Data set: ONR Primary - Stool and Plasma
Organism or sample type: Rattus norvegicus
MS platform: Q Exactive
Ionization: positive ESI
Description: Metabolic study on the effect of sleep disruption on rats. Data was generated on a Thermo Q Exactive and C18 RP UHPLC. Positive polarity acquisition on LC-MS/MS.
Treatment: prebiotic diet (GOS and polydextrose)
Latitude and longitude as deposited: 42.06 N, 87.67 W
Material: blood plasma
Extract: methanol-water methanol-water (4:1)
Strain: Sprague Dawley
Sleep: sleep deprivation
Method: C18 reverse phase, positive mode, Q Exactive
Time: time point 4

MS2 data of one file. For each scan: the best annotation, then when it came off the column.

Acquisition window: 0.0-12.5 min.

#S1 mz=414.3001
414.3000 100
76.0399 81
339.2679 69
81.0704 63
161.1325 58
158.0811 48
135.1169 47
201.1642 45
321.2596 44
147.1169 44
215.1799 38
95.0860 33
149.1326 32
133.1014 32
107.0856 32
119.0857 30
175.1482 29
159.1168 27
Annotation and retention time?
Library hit: Glycoursodeoxycholic acid; C26H43NO5; [M+H-2H2O]+; CC(CCC(=O)NCC(=O)O)C1CCC2C3C(O)CC4CC(O)CCC4(C)C3CCC12C. Alternative with the same formula: glycodeoxycholic acid (CC(CCC(=O)NCC(=O)O)C1CCC2C3CCC4CC(O)CCC4(C)C3CC(O)C12C). Retention 4.56 min.
Annotated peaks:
  414.3000: precursor
  339.2679: C24H35O+
  215.1799: C16H23+
  201.1642: C15H21+
  175.1482: C13H19+
  161.1325: C12H17+
  159.1168: C12H15+
  158.0811: C7H12NO3+
  149.1326: C11H17+
  147.1169: C11H15+
  135.1169: C10H15+
  133.1014: C10H13+
  119.0857: C9H11+
  107.0856: C8H11+
  95.0860: C7H11+
  81.0704: C6H9+
  76.0399: C2H6NO2+

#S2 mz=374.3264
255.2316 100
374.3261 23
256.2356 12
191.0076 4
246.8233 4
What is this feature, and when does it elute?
Composition C21H44NO4+; not identified further. Confidence 0.99. Retention 5.98 min.
Annotated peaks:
  374.3261: precursor
  255.2316: C16H31O2+

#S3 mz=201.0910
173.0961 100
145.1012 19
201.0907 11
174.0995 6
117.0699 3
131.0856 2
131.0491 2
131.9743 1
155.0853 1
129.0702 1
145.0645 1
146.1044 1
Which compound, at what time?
Composition C13H13O2+; not identified further. Confidence 0.99. Retention 5.85 min.
Annotated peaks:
  201.0907: precursor
  173.0961: C12H13O+
  145.1012: C11H13+

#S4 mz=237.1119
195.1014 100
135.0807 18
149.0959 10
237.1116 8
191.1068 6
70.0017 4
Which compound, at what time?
C13H17O4+; most likely C13H16O4 as [M+H]+. No structure assigned. Confidence 0.89. Retention 4.07 min.
Annotated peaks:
  237.1116: precursor
  195.1014: C11H15O3+
  191.1068: C12H15O2+
  149.0959: C10H13O+
  135.0807: C9H11O+

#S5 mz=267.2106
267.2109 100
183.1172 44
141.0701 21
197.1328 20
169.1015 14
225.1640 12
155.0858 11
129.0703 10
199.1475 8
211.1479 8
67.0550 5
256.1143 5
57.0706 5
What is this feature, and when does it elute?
Composition C20H27+; not identified further. Confidence 0.97. Retention 6.56 min.
Annotated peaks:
  267.2109: precursor
  225.1640: C17H21+
  211.1479: C16H19+
  199.1475: C15H19+
  197.1328: C15H17+
  183.1172: C14H15+
  169.1015: C13H13+
  155.0858: C12H11+
  141.0701: C11H9+
  129.0703: C10H9+
  67.0550: C5H7+
  57.0706: C4H9+
Chance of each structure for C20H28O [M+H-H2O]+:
  0.22 Dehydroabietal, CC(C)c1ccc2c(c1)CCC1C(C)(C=O)CCCC21C
  0.78 none of these

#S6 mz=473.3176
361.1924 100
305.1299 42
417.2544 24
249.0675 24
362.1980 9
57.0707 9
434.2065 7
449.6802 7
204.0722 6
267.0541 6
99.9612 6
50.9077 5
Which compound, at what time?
C29H46O3P+; most likely C29H45O3P as [M+H]+. No structure assigned. Confidence 0.91. Retention 9.04 min.
Annotated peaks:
  361.1924: C21H30O3P+
  305.1299: C17H22O3P+
  249.0675: C13H14O3P+
  57.0707: C4H9+
Chance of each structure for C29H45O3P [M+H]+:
  0.25 CC(C)(C)c1ccc(OP(C)(=O)Oc2ccc(C(C)(C)C)cc2C(C)(C)C)c(C(C)(C)C)c1
  0.14 bis(2,4-ditert-butylphenyl) methyl phosphite, COP(Oc1ccc(C(C)(C)C)cc1C(C)(C)C)Oc1ccc(C(C)(C)C)cc1C(C)(C)C
  0.11 Cc1cc(C(C)(C)C)c(OP(O)Oc2ccc(C(C)(C)C)cc2C(C)(C)C)c(C(C)(C)C)c1
  0.50 none of these

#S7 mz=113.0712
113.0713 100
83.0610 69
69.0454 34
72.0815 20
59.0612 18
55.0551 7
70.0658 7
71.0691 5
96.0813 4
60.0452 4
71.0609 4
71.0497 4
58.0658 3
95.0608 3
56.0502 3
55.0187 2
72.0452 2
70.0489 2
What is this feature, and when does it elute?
Composition C5H9N2O+; not identified further. Confidence 1.00. Retention 11.79 min.
Annotated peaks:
  113.0713: precursor
  95.0608: C5H7N2+
  83.0610: C4H7N2+
  71.0609: C3H7N2+
  70.0658: C4H8N+
  69.0454: C3H5N2+
  60.0452: C2H6NO+
  59.0612: C2H7N2+
  58.0658: C3H8N+
  55.0551: C4H7+
Chance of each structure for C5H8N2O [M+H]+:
  0.14 OCCn1ccnc1
  0.86 none of these

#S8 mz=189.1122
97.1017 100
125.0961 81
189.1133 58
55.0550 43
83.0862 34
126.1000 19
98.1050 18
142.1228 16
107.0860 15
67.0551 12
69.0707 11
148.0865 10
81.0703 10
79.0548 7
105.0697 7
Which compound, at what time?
C9H17O4+; most likely C9H16O4 as [M+H]+. No structure assigned. Confidence 0.96. Retention 7.12 min.
Annotated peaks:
  189.1133: precursor
  125.0961: C8H13O+
  107.0860: C8H11+
  105.0697: C8H9+
  97.1017: C7H13+
  83.0862: C6H11+
  81.0703: C6H9+
  79.0548: C6H7+
  69.0707: C5H9+
  67.0551: C5H7+
  55.0550: C4H7+
Chance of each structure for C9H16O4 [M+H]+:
  0.36 Azelaic acid, O=C(O)CCCCCCCC(=O)O
  0.03 3-ethylheptanedioic acid, CCC(CCCC(=O)O)CC(=O)O
  0.03 3,4-dimethylheptanedioic acid, CC(CCC(=O)O)C(C)CC(=O)O
  0.58 none of these

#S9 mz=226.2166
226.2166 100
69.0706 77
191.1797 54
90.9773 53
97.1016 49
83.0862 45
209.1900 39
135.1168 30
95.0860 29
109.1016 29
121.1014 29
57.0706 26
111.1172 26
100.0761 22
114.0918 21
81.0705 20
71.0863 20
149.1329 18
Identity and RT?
Composition C14H28NO+; not identified further. Confidence 1.00. Retention 6.27 min.
Annotated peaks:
  226.2166: precursor
  209.1900: C14H25O+
  191.1797: C14H23+
  149.1329: C11H17+
  121.1014: C9H13+
  114.0918: C6H12NO+
  111.1172: C8H15+
  109.1016: C8H13+
  100.0761: C5H10NO+
  97.1016: C7H13+
  95.0860: C7H11+
  83.0862: C6H11+
  81.0705: C6H9+
  71.0863: C5H11+
  69.0706: C5H9+
  57.0706: C4H9+

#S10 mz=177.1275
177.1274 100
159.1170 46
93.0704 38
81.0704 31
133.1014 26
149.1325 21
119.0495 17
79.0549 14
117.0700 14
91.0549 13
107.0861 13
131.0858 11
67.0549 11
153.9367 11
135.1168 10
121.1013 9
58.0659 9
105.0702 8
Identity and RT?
Composition C12H17O+; not identified further. Confidence 1.00. Retention 6.88 min.
Annotated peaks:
  177.1274: precursor
  159.1170: C12H15+
  149.1325: C11H17+
  135.1168: C10H15+
  133.1014: C10H13+
  131.0858: C10H11+
  121.1013: C9H13+
  119.0495: C8H7O+
  117.0700: C9H9+
  107.0861: C8H11+
  105.0702: C8H9+
  93.0704: C7H9+
  91.0549: C7H7+
  81.0704: C6H9+
  79.0549: C6H7+
  67.0549: C5H7+

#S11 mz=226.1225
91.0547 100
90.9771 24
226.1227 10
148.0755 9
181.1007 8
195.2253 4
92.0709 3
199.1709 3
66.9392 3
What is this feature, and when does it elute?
Composition C15H16NO+; not identified further. Confidence 1.00. Retention 5.06 min.
Annotated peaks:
  226.1227: precursor
  181.1007: C14H13+
  148.0755: C9H10NO+
  91.0547: C7H7+

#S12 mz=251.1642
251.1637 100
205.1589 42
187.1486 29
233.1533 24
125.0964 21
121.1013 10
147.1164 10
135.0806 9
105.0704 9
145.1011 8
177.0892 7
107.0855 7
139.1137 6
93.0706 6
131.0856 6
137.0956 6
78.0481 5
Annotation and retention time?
C15H23O3+; most likely C15H22O3 as [M+H]+. No structure assigned. Confidence 0.90. Retention 4.46 min.
Annotated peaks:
  251.1637: precursor
  233.1533: C15H21O2+
  205.1589: C14H21O+
  187.1486: C14H19+
  147.1164: C11H15+
  145.1011: C11H13+
  137.0956: C9H13O+
  135.0806: C9H11O+
  131.0856: C10H11+
  125.0964: C8H13O+
  121.1013: C9H13+
  107.0855: C8H11+
  105.0704: C8H9+
  93.0706: C7H9+

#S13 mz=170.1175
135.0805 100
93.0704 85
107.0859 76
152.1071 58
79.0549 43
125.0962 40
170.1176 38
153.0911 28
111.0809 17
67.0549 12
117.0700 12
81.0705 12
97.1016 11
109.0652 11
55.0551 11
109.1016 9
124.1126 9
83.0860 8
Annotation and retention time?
Composition C9H16NO2+; not identified further. Confidence 1.00. Retention 6.99 min.
Annotated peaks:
  170.1176: precursor
  153.0911: C9H13O2+
  152.1071: C9H14NO+
  135.0805: C9H11O+
  125.0962: C8H13O+
  124.1126: C8H14N+
  117.0700: C9H9+
  111.0809: C7H11O+
  109.1016: C8H13+
  109.0652: C7H9O+
  107.0859: C8H11+
  97.1016: C7H13+
  93.0704: C7H9+
  83.0860: C6H11+
  81.0705: C6H9+
  79.0549: C6H7+
  67.0549: C5H7+
  55.0551: C4H7+

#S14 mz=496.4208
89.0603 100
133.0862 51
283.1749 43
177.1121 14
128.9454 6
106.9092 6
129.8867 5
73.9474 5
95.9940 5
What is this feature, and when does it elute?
C26H58NO7+; most likely C26H54O7 as [M+NH4]+. No structure assigned. Class: Organooxygen compounds. Confidence 0.90. Retention 7.76 min.
Annotated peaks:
  283.1749: C12H27O7+
Chance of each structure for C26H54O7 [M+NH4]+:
  0.30 3,6,9,12,15,18-Hexaoxadotriacontan-1-ol, CCCCCCCCCCCCCCOCCOCCOCCOCCOCCOCCO
  0.07 CCCCCCCCCCCCC(C)OCCOCCOCCOCCOCCOCCO (in silico)
  0.63 none of these

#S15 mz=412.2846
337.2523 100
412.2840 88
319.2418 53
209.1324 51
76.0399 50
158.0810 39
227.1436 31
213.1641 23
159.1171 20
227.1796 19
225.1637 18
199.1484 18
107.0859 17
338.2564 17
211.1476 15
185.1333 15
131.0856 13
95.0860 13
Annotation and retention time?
C26H38NO3+; most likely C26H41NO5 as [M+H-2H2O]+. No structure assigned. Confidence 0.90. Retention 4.51 min.
Annotated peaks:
  412.2840: precursor
  337.2523: C24H33O+
  319.2418: C24H31+
  227.1796: C17H23+
  227.1436: C16H19O+
  225.1637: C17H21+
  213.1641: C16H21+
  211.1476: C16H19+
  209.1324: C16H17+
  199.1484: C15H19+
  185.1333: C14H17+
  159.1171: C12H15+
  158.0810: C7H12NO3+
  131.0856: C10H11+
  107.0859: C8H11+
  95.0860: C7H11+
  76.0399: C2H6NO2+

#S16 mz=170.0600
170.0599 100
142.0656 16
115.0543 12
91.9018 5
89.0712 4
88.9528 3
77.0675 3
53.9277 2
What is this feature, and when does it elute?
Composition C11H8NO+; not identified further. Confidence 0.98. Retention 4.13 min.
Annotated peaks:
  170.0599: precursor
  142.0656: C10H8N+
  115.0543: C9H7+
Chance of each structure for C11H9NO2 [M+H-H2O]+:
  0.38 Indoleacrylic acid, O=C(O)C=Cc1c[nH]c2ccccc12
  0.09 3-amino-2-naphthoic acid, Nc1cc2ccccc2cc1C(=O)O
  0.53 none of these

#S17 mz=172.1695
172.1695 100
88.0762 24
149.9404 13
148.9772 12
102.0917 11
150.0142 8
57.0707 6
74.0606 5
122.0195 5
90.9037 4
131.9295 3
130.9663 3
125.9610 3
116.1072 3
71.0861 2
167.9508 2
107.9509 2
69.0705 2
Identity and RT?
C10H22NO+; most likely C10H21NO as [M+H]+. No structure assigned. Confidence 0.99. Retention 5.09 min.
Annotated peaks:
  172.1695: precursor
  116.1072: C6H14NO+
  102.0917: C5H12NO+
  88.0762: C4H10NO+
  74.0606: C3H8NO+
  71.0861: C5H11+
  69.0705: C5H9+
  57.0707: C4H9+
Chance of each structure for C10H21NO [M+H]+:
  0.48 Decanamide, CCCCCCCCCC(N)=O
  0.52 none of these

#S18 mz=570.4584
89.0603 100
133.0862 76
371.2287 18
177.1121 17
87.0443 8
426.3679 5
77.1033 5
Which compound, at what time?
C29H64NO9+; most likely C29H60O9 as [M+NH4]+. No structure assigned. Confidence 0.96. Retention 7.32 min.
Annotated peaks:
  371.2287: C16H35O9+
  177.1121: C8H17O4+
  133.0862: C6H13O3+
  89.0603: C4H9O2+
  87.0443: C4H7O2+
Chance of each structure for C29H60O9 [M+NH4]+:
  0.26 CCCCCCCCCCCC(C)OCCOCCOCCOCCOCCOCCOCCOCCO
  0.14 CCCCCCCCCCCCCOCCOCCOCCOCCOCCOCCOCCOCCO
  0.04 CCCCCCCCCCC(CC)OCCOCCOCCOCCOCCOCCOCCOCCO (in silico)
  0.03 CCCCCCC(CCCCCC)OCCOCCOCCOCCOCCOCCOCCOCCO (in silico)
  0.53 none of these

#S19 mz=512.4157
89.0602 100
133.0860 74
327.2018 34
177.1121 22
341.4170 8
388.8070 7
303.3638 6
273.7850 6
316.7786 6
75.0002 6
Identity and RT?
C26H58NO8+; most likely C26H54O8 as [M+NH4]+. No structure assigned. Confidence 0.95. Retention 6.99 min.
Annotated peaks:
  327.2018: C14H31O8+
  177.1121: C8H17O4+
  133.0860: C6H13O3+
  89.0602: C4H9O2+
Chance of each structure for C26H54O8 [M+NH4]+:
  0.30 Dodecylheptaglycol, CCCCCCCCCCCCOCCOCCOCCOCCOCCOCCOCCO
  0.05 CCCCCCCCCCC(C)OCCOCCOCCOCCOCCOCCOCCO (in silico)
  0.65 none of these

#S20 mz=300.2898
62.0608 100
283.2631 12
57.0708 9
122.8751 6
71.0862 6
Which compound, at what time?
NAE 16:0, C18H37NO2, [M+H]+; N-acylethanolamine by its class-specific fragments. Branching and the place of the chain on the backbone are not determined. Retention 7.26 min.
Annotated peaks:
  283.2631: C18H35O2+
  71.0862: C5H11+
  62.0608: C2H8NO+
  57.0708: C4H9+

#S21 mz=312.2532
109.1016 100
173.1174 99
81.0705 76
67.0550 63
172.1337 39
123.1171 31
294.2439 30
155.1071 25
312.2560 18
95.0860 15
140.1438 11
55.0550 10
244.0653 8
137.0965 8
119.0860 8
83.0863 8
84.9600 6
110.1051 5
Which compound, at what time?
Composition C18H34NO3+; not identified further. Confidence 0.95. Retention 7.01 min.
Annotated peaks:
  312.2560: precursor
  294.2439: C18H32NO2+
  173.1174: C9H17O3+
  172.1337: C9H18NO2+
  155.1071: C9H15O2+
  140.1438: C9H18N+
  137.0965: C9H13O+
  123.1171: C9H15+
  119.0860: C9H11+
  109.1016: C8H13+
  95.0860: C7H11+
  83.0863: C6H11+
  81.0705: C6H9+
  67.0550: C5H7+
  55.0550: C4H7+

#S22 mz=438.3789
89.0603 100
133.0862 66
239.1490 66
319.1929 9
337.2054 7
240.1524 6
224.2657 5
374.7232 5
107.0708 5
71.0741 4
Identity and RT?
C23H52NO6+; most likely C23H48O6 as [M+NH4]+. No structure assigned. Confidence 0.96. Retention 7.41 min.
Annotated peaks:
  239.1490: C10H23O6+
  107.0708: C4H11O3+
Chance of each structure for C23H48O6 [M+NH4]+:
  0.14 2-[2-[2-[2-(2-tridecoxyethoxy)ethoxy]ethoxy]ethoxy]ethanol, CCCCCCCCCCCCCOCCOCCOCCOCCOCCO
  0.09 CCCCCCCCCCCC(C)OCCOCCOCCOCCOCCO (in silico)
  0.03 CCCCCCCC(CCCCC)OCCOCCOCCOCCOCCO
  0.74 none of these

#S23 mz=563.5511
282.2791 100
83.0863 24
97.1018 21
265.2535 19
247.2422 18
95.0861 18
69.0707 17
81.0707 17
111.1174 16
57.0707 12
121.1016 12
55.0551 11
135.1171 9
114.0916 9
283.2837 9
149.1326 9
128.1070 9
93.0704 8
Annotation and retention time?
Composition C36H71N2O2+; not identified further. Confidence 1.00. Retention 7.80 min.
Annotated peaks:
  282.2791: C18H36NO+
  265.2535: C18H33O+
  247.2422: C18H31+
  149.1326: C11H17+
  135.1171: C10H15+
  128.1070: C7H14NO+
  121.1016: C9H13+
  114.0916: C6H12NO+
  111.1174: C8H15+
  97.1018: C7H13+
  95.0861: C7H11+
  93.0704: C7H9+
  83.0863: C6H11+
  81.0707: C6H9+
  69.0707: C5H9+
  57.0707: C4H9+
  55.0551: C4H7+
